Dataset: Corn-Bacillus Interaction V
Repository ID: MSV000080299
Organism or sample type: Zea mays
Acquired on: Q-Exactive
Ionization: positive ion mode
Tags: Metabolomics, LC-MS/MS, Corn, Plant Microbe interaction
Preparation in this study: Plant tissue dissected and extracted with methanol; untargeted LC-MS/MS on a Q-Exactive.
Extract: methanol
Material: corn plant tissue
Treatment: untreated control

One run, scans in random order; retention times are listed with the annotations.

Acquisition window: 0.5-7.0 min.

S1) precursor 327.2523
81.0700 13 C6H9+
83.0865 5 C6H11+
93.0699 12 C7H9+
95.0168 6
95.0492 8 C6H7O+
95.0855 15 C7H11+
97.1021 5 C7H13+
98.9842 8
99.0806 11 C6H11O+
107.0860 7 C8H11+
109.1014 11 C8H13+
119.0872 5
121.1011 9 C9H13+
123.1183 5
125.0963 8 C8H13O+
133.1028 6
135.1173 7 C10H15+
137.0959 8 C9H13O+
147.1183 4
151.1119 16 C10H15O+
221.1573 5
277.2158 70 C18H29O2+ (loss of CH6O2)
278.2189 15
295.2262 100 C18H31O3+ (loss of CH4O)
296.2296 24
309.2429 8 C19H33O3+ (loss of H2O)
310.3148 7
327.2563 6 C19H35O4+ (precursor)
Annotation: Ion C19H35O4+, likely [M+H]+ of C19H34O4; structure open. Likely class: Fatty Acyls. RT 5.2 min.
Possible structures for C19H34O4 [M+H]+ (probability): methyl 9,12-dioxooctadecanoate, CCCCCCC(=O)CCC(=O)CCCCCCCC(=O)OC 0.22; methyl 8,11-dioxooctadecanoate, CCCCCCCC(=O)CCC(=O)CCCCCCC(=O)OC 0.03; none of these 0.75

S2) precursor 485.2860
81.0701 5
83.0858 4
85.1012 8
89.0597 6
95.0856 9
97.1020 3
98.9842 6
103.0388 3
107.0865 2
109.1012 7 C8H13+
123.1181 3
133.0863 4
155.0105 13 C3H8O5P+
173.0234 2
239.2411 2
268.1581 2
313.2729 100 C19H37O3+
314.2767 23
315.2841 3
447.3542 3
449.2663 4 C22H42O7P+ (loss of 2 H2O)
Annotation: C22H45O9P, [M+H]+: LPG 16:0 or an isomer (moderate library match). Belongs to lysophosphatidylglycerol. RT 5.2 min.

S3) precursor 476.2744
81.0709 6 C6H9+
83.0862 2 C6H11+
87.0447 2
89.0599 23
95.0864 6 C7H11+
103.0392 8
109.1021 4 C8H13+
117.0925 5
119.0854 8
120.9663 10
123.1181 4
147.1033 7
195.0033 9 C3H9NaO6P+
205.1453 2
261.1300 2
313.2729 25 C19H37O3+
314.2777 9
337.2800 8
353.2728 2
415.2225 23 C19H37NaO6P+ (loss of C2H7NO)
416.2312 7
433.2326 100 C19H39NaO7P+ (loss of C2H5N)
434.2365 25
476.2745 22 C21H44NNaO7P+ (precursor)
Annotation: Level 3: C21H44NO7P | [M+Na]+ | LPE 16:0 or isomer. Belongs to lysophosphatidylethanolamine. RT 5.1 min.

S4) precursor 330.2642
79.0549 8 C6H7+
81.0708 14 C6H9+
83.0858 21 C6H11+
90.9776 14
93.0707 7 C7H9+
95.0865 15 C7H11+
97.1013 46 C7H13+
98.9842 42
99.0805 33 C6H11O+
107.0855 22 C8H11+
109.1024 10
124.0883 15
125.0962 69 C8H13O+
133.1026 10
135.0813 8 C9H11O+
151.1139 25
161.1334 18 C12H17+
163.1137 11
165.1160 14 C10H15NO+•
171.1040 13
179.1459 13
189.1122 100 C9H17O4+
190.1183 13
207.1239 16
259.2097 10
277.2158 69 C18H29O2+ (loss of 2 H2O + NH3)
278.2196 19
295.2316 11
Annotation: Ion C18H36NO4+, likely [M+NH4]+ of C18H32O4; structure open. Likely class: Fatty Acyls. RT 4.7 min.

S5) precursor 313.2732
79.0551 5 C6H7+
81.0701 26 C6H9+
83.0856 19 C6H11+
85.1013 22 C6H13+
95.0856 100 C7H11+
96.0891 8
97.1015 9 C7H13+
98.9852 6
103.0765 4
109.1012 23 C8H13+
121.1023 5
123.0817 5
123.1168 13 C9H15+
137.1343 7
141.0912 9 C8H13O2+
149.0612 4
149.1344 4
159.1017 34 C8H15O3+
160.1070 4
187.1120 29
239.2400 4
249.2249 6
257.2522 7
267.2318 18 C17H31O2+ (loss of C2H6O)
269.1949 4
295.2299 5
296.2982 4
313.2725 100 C19H37O3+ (precursor)
Annotation: The ion is C19H37O3+. May be an in-source fragment. RT 5.1 min.

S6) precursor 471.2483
79.0544 3
81.0700 13 C6H9+
83.0857 5 C6H11+
91.0543 2
93.0699 4 C7H9+
95.0856 12 C7H11+
97.1012 4
105.0699 2
107.0856 3
109.1012 6 C8H13+
119.0856 3
121.1012 3
123.1167 4
131.0703 4 C6H11O3+
133.1012 3
134.9818 100 CH5NaO4P+
135.1168 2
147.1167 3
209.0185 3
337.2733 34
338.2769 9
359.2557 9 C21H36NaO3+
360.2596 3
471.2481 38 C22H41NaO7P+ (precursor)
Annotation: Ion C22H41NaO7P+, likely [M+Na]+ of C22H41O7P; structure open. Likely class: Glycerophospholipids. RT 5.2 min.
Possible structures for C22H41O7P [M+Na]+ (probability): CCCCCC=CCC=CCCCCCCCC(=O)OCC(O)COP(=O)(O)OC 0.43; CCCCCC=CCC=CCCCCCCCC(=O)OC(CO)COP(=O)(O)OC (in silico) 0.06; none of these 0.51

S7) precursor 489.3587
95.0865 18 C7H11+
105.0707 11 C8H9+
107.0866 19 C8H11+
109.1024 12
119.0856 29 C9H11+
121.1028 15
131.0873 18
133.1030 19
135.1186 13
145.1032 17
147.1169 59 C11H15+
159.1180 9
161.1351 14
163.1491 9 C12H19+
173.1343 10
177.1667 14
187.1508 41
189.1637 48 C14H21+
201.1637 100 C15H21+
202.1697 14
205.1588 82 C14H21O+
206.1646 12
207.1780 13
219.1778 12
407.3323 37 C29H43O+ (loss of CH6O4)
408.3411 12 C29H44O+•
425.3484 16
453.3452 19
Annotation: [M+H]+ of C30H48O5: euscaphic acid, CC1CCC2(C(=O)O)CCC3(C)C(=CCC4C5(C)CC(O)C(O)C(C)(C)C5CCC43C)C2C1(C)O, or an isomer much like it. Likely class: Prenol lipids. RT 4.8 min.
Possible structures for C30H48O5 [M+H]+ (probability): euscaphic acid, CC1CCC2(C(=O)O)CCC3(C)C(=CCC4C5(C)CC(O)C(O)C(C)(C)C5CCC43C)C2C1(C)O 0.50; arjunic acid, CC1(C)CCC2(C(=O)O)CCC3(C)C(=CCC4C5(C)CC(O)C(O)C(C)(C)C5CCC43C)C2C1O 0.07; CC(C(=O)O)C1(O)CCC2C3=CCC4C5(C)CC(O)C(O)C(C)(C)C5CCC4(C)C3(C)CCC21C 0.04; CC1(C)CCC2(C(=O)O)CCC3(C)C(=CCC4C5(C)CC(O)C(O)C(C)(C)C5CCC43C)C2(O)C1 0.04; none of these 0.35

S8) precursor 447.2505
79.0549 12 C6H7+
81.0700 39 C6H9+
89.0603 7 C4H9O2+
93.0708 16 C7H9+
95.0856 33 C7H11+
105.0699 30 C8H9+
107.0866 16 C8H11+
109.1024 18
112.9999 37 CH6O4P+
121.0661 6
121.1022 17 C9H13+
131.0869 7
133.0646 30 C9H9O+
133.0874 14
133.1021 7 C10H13+
135.0817 6
135.1182 14
147.1180 7
159.1179 7 C12H15+
169.0264 31 C4H10O5P+
173.1349 13
188.1452 7
189.1488 7 C10H21O3+
243.2142 21
261.2206 24 C18H29O+
335.2574 100 C21H35O3+
336.2621 27
337.2768 6
Annotation: Ion C22H40O7P+, likely [M+H]+ of C22H39O7P; structure open. Likely class: Glycerophospholipids. RT 4.5 min.
Possible structures for C22H39O7P [M+H]+ (probability): CCC=CCC=CCC=CCCCCCCCC(=O)OCC(O)COP(=O)(O)OC (in silico) 0.11; CCC=CCC=CCC=CCCCCCCCC(=O)OC(CO)COP(=O)(O)OC (in silico) 0.04; none of these 0.85

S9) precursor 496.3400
86.0965 18 C5H12N+
104.1070 84 C5H14NO+
105.1103 5
124.9998 7 C2H6O4P+
184.0734 100 C5H15NO4P+
185.0769 6
313.2731 3
478.3291 6 C24H49NO6P+ (loss of H2O)
479.3320 2
496.3397 15 C24H51NO7P+ (precursor)
Annotation: Fragments are those of a lysophosphatidylcholine. Mass fits LPC 16:0, C24H50NO7P, as [M+H]+. RT 5.1 min.

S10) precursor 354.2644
81.0700 8 C6H9+
93.0699 6 C7H9+
95.0856 10 C7H11+
109.1012 15 C8H13+
119.0856 8 C9H11+
121.1011 8 C9H13+
136.1121 14 C9H14N+
137.0961 12 C9H13O+
154.1228 9 C9H16NO+
164.1072 8 C10H14NO+
165.0911 21 C10H13O2+
178.1228 8 C11H16NO+
182.1177 100 C10H16NO2+
183.1017 20 C10H15O3+
183.1208 12
196.1332 9 C11H18NO2+
200.1281 99 C10H18NO3+
201.1315 13
206.1176 9
224.1283 34 C12H18NO3+
225.1319 7
242.1387 42 C12H20NO4+
243.1420 7
263.2366 6 C18H31O+ (loss of C2H5NO3)
294.2421 16 C18H32NO2+ (loss of C2H4O2)
312.2526 73 C18H34NO3+ (loss of C2H2O)
313.2561 20
354.2643 35 C20H36NO4+ (precursor)
Annotation: The ion is C20H36NO4+. RT 5.2 min.

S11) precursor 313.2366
79.0551 20 C6H7+
81.0701 45 C6H9+
83.0864 23 C6H11+
84.9605 25
93.0699 44 C7H9+
95.0855 52 C7H11+
97.1011 37 C7H13+
105.0707 19 C8H9+
107.0857 34 C8H11+
109.1013 50 C8H13+
119.0868 26
121.1025 51
125.0963 34 C8H13O+
135.1186 33
137.0963 45 C9H13O+
139.1115 29 C9H15O+
147.1186 23
149.1346 19
181.1247 18
192.9137 24
248.9001 45
249.2247 19
266.9152 25
277.2159 100 C18H29O2+ (loss of 2 H2O)
278.2240 21 C18H30O2+•
283.1003 22
295.2265 87 C18H31O3+ (loss of H2O)
296.2342 20
Annotation: The ion is C18H33O4+. RT 4.4 min.

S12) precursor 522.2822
81.0701 16 C6H9+
83.0865 5 C6H11+
88.0403 6 C3H6NO2+
89.0603 2
93.0706 4
95.0856 15 C7H11+
97.1019 4
105.0709 2
107.0863 4
109.1012 8 C8H13+
119.0861 2
121.1026 4
123.1177 3
133.1028 4
184.0761 8 C12H10NO+
337.2735 100 C21H37O3+
338.2768 30
Annotation: The ion is C24H45NO9P+. Likely class: Glycerophospholipids. RT 4.9 min.

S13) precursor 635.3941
81.0701 19 C6H9+
83.0857 18 C6H11+
95.0856 34 C7H11+
107.0856 17 C8H11+
109.1013 18 C8H13+
119.0856 24 C9H11+
121.1027 21
133.1013 16 C10H13+
135.1169 20 C10H15+
145.1012 18 C11H13+
147.0441 100 C9H7O2+
147.1169 19 C11H15+
159.1192 16
165.0548 33 C9H9O3+
175.1481 25 C13H19+
177.1640 19 C13H21+
187.1482 25 C14H19+
189.1639 33 C14H21+
199.1482 13 C15H19+
201.1638 44 C15H21+
203.1796 15 C15H23+
337.2738 18 C21H37O3+
389.3205 18 C29H41+
407.3311 21 C29H43O+
409.3090 24 C28H41O2+
435.3257 45 C30H43O2+
436.3295 19
453.3364 15 C30H45O3+
Annotation: Ion C39H55O7+, likely [M+H]+ of C39H54O7; structure open. RT 5.2 min.

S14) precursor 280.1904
79.0545 1
81.0700 13 C6H9+
82.0733 2
83.0856 1
91.0541 1
93.0699 2 C7H9+
95.0856 15 C7H11+
96.0889 2
107.0853 2 C8H11+
109.1012 6 C8H13+
110.1047 1
119.0854 1
121.1010 2 C9H13+
123.1167 3 C9H15+
131.0853 1
133.1012 1
135.1170 1
137.0959 1 C9H13O+
137.1325 2 C10H17+
147.1169 1
149.1324 1
151.1484 1
165.0910 1
173.1329 1 C13H17+
178.1219 1
224.1282 32 C12H18NO3+ (loss of C4H8)
225.1316 5
280.1903 100 C16H26NO3+ (precursor)
Annotation: The ion is C16H26NO3+. RT 5.2 min.

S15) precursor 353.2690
79.0544 21 C6H7+
81.0700 66 C6H9+
93.0699 35 C7H9+
95.0856 68 C7H11+
105.0700 14 C8H9+
107.0855 31 C8H11+
109.1012 46 C8H13+
119.0855 15 C9H11+
121.1012 38 C9H13+
123.1168 29 C9H15+
131.0855 20 C10H11+
133.1012 17 C10H13+
135.1167 40 C10H15+
145.1012 17 C11H13+
147.0442 19 C9H7O2+
147.1170 17 C11H15+
149.1325 28 C11H17+
159.1168 22 C12H15+
161.1325 19 C12H17+
163.1482 20 C12H19+
173.1325 24 C13H17+
187.1483 12 C14H19+
230.1403 13
243.2106 38 C18H27+
261.2210 100 C18H29O+ (loss of C3H8O3)
262.2244 24
335.2577 16 C21H35O3+ (loss of H2O)
353.2691 20 C21H37O4+ (precursor)
Annotation: The ion is C21H37O4+. Likely class: Fatty Acyls. RT 5.0 min.

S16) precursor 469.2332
79.0551 6 C6H7+
81.0701 20 C6H9+
89.0605 6 C4H9O2+
91.0551 5 C7H7+
93.0699 12 C7H9+
95.0856 24 C7H11+
97.0653 2
105.0709 2
107.0865 7 C8H11+
109.1024 11
119.0866 6 C9H11+
121.1026 11
131.0868 2
133.0875 7
133.1029 6
134.9818 100 CH5NaO4P+
135.1186 6
159.1180 3
161.1336 2
177.0559 3
187.1500 3
209.0219 6
335.2583 30 C21H35O3+
336.2611 11
337.2785 2
357.2404 12
375.2557 4
469.2325 61 C22H39NaO7P+ (precursor)
Annotation: Ion C22H39NaO7P+, likely [M+Na]+ of C22H39O7P; structure open. RT 5.1 min.

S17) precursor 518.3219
86.0965 16 C5H12N+
89.0598 4
103.0392 2
104.1071 100 C5H14NO+
105.1104 7
133.0860 3
146.9818 19 C2H5NaO4P+
184.0734 10
313.2733 9 C19H37O3+
314.2772 2
459.2482 50 C21H41NaO7P+ (loss of C3H9N)
460.2520 14
518.3218 15 C24H50NNaO7P+ (precursor)
Annotation: C24H50NO7P, seen as [M+Na]+: LPC 16:0. Class: lysophosphatidylcholine. RT 5.1 min.

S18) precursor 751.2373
105.0699 19 C8H9+
115.0544 4
131.0494 3
133.0648 31 C9H9O+
134.0682 4
147.0441 30 C9H7O2+
148.0471 3
161.0598 100 C10H9O2+
162.0630 11
176.0445 21 C8H9NaO3+•
177.0539 12 C10H9O3+
184.0495 20 C10H9NaO2+•
185.0570 10 C10H10NaO2+
191.0702 15 C11H11O3+
193.0859 29 C11H13O3+
194.0894 4
209.0815 4
215.0678 63 C11H12NaO3+
216.0715 8
230.0550 8
231.0627 21 C11H12NaO4+
232.0669 3
241.0465 3
395.1104 27
396.1132 6
587.1888 24
588.1910 8
751.2325 3 C40H40NaO13+ (precursor)
Annotation: Ion C40H40NaO13+, likely [M+Na]+ of C40H40O13; structure open. RT 4.8 min.

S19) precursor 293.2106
79.0544 5 C6H7+
81.0700 13 C6H9+
91.0542 6 C7H7+
93.0699 9 C7H9+
95.0856 13 C7H11+
105.0700 14 C8H9+
107.0857 10 C8H11+
109.1012 8 C8H13+
119.0856 9 C9H11+
121.0651 5 C8H9O+
121.1013 7 C9H13+
123.0805 5 C8H11O+
131.0856 10 C10H11+
133.1012 17 C10H13+
135.1169 6 C10H15+
137.0597 10 C8H9O2+
145.1012 10 C11H13+
147.1167 14 C11H15+
149.0962 6 C10H13O+
151.1119 11 C10H15O+
159.1172 7 C12H15+
163.1118 6 C11H15O+
173.1323 6 C13H17+
219.1376 5 C14H19O2+ (loss of C4H10O)
257.1899 14 C18H25O+ (loss of 2 H2O)
275.2002 100 C18H27O2+ (loss of H2O)
276.2036 26
293.2101 31 C18H29O3+ (precursor)
Annotation: The ion is C18H29O3+. RT 5.0 min.
